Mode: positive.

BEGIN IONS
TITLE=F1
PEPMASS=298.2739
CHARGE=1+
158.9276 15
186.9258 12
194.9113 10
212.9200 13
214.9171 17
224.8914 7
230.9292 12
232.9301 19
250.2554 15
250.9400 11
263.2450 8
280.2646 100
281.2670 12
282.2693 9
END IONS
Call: The ion is C18H36NO2+. Confidence 0.98. Retention time: 1920 s.
Annotated peaks: 250.2554: C17H32N+; 280.2646: C18H34NO+

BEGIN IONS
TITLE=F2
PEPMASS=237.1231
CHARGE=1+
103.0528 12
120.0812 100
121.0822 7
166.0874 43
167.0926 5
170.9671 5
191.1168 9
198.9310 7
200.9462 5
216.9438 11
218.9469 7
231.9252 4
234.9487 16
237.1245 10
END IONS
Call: Ion C12H17N2O3+, likely [M+H]+ of C12H16N2O3; structure open. Class: Carboxylic acids and derivatives. Confidence 0.90. Retention time: 878 s.
Annotated peaks: 103.0528: C8H7+; 120.0812: C8H10N+; 166.0874: C9H12NO2+; 191.1168: C11H15N2O+; 237.1245: C12H17N2O3+ precursor
Possible structures for C12H16N2O3 [M+H]+ (probability): Ala-phe, CC(N)C(=O)NC(Cc1ccccc1)C(=O)O (30%); beta-Ala-Phe, NCCC(=O)NC(Cc1ccccc1)C(=O)O (27%); 2-(ethylcarbamoylamino)-3-phenylpropanoic acid, CCNC(=O)NC(Cc1ccccc1)C(=O)O (4%); something else (39%)

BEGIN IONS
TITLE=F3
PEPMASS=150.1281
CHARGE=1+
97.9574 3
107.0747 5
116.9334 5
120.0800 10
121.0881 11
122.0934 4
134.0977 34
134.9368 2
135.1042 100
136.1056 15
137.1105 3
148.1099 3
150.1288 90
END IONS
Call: The ion is C10H16N+. Class: Pyridines and derivatives. Confidence 1.00. Retention time: 2053 s.
Annotated peaks: 120.0800: C8H10N+; 134.0977: C9H12N+; 150.1288: C10H16N+ precursor

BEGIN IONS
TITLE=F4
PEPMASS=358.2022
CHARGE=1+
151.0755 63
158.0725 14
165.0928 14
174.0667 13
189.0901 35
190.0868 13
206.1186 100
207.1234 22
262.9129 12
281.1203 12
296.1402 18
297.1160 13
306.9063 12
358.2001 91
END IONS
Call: The ion is C21H28NO4+. Class: Isoquinolines and derivatives. Confidence 0.99. Retention time: 1194 s.
Annotated peaks: 151.0755: C9H11O2+; 165.0928: C10H13O2+; 189.0901: C12H13O2+; 190.0868: C11H12NO2+; 206.1186: C12H16NO2+; 281.1203: C18H17O3+; 358.2001: C21H28NO4+ precursor

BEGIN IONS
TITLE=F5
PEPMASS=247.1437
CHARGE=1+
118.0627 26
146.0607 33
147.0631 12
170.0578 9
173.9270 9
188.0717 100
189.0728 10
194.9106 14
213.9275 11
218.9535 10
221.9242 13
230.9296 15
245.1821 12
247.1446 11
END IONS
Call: The ion is C14H19N2O2+. Confidence 0.94. Retention time: 1015 s.
Annotated peaks: 146.0607: C9H8NO+; 188.0717: C11H10NO2+; 247.1446: C14H19N2O2+ precursor

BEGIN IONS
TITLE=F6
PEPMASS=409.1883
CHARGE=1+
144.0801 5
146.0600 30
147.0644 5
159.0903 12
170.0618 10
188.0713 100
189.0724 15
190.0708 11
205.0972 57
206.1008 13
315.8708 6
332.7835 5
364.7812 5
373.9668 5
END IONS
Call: The ion is C22H25N4O4+. Class: Indoles and derivatives. Confidence 0.99. Retention time: 918 s.
Annotated peaks: 144.0801: C10H10N+; 146.0600: C9H8NO+; 159.0903: C10H11N2+; 170.0618: C11H8NO+; 188.0713: C11H10NO2+; 205.0972: C11H13N2O2+

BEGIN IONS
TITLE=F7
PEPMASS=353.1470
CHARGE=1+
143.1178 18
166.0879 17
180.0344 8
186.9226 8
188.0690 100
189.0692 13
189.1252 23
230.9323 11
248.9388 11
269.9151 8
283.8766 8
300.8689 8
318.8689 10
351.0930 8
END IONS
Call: The ion is C18H22N2NaO4+. Another ion of the same compound would help confirm this. Confidence 0.97. Retention time: 783 s.
Annotated peaks: 143.1178: C7H15N2O+; 166.0879: C9H12NO2+

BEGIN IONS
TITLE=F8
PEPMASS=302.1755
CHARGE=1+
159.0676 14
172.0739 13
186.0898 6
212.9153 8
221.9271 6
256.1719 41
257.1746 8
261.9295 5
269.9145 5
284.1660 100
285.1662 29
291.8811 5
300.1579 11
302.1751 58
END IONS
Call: Ion C18H24NO3+, likely [M+H]+ of C18H23NO3; structure open. Confidence 0.95. Retention time: 1594 s.
Annotated peaks: 172.0739: C11H10NO+; 186.0898: C12H12NO+; 256.1719: C17H22NO+; 284.1660: C18H22NO2+; 302.1751: C18H24NO3+ precursor

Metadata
Organism: Homo sapiens
Instrument: maXis
Study design: Metabolomics of human cystic fibrosis lung tissue samples analysed by mass spectrometry.
Sample metadata: method: maXis instrument; clinical group: cystic fibrosis; material: lung tissue
Title: CysticFibrosis LungTissue
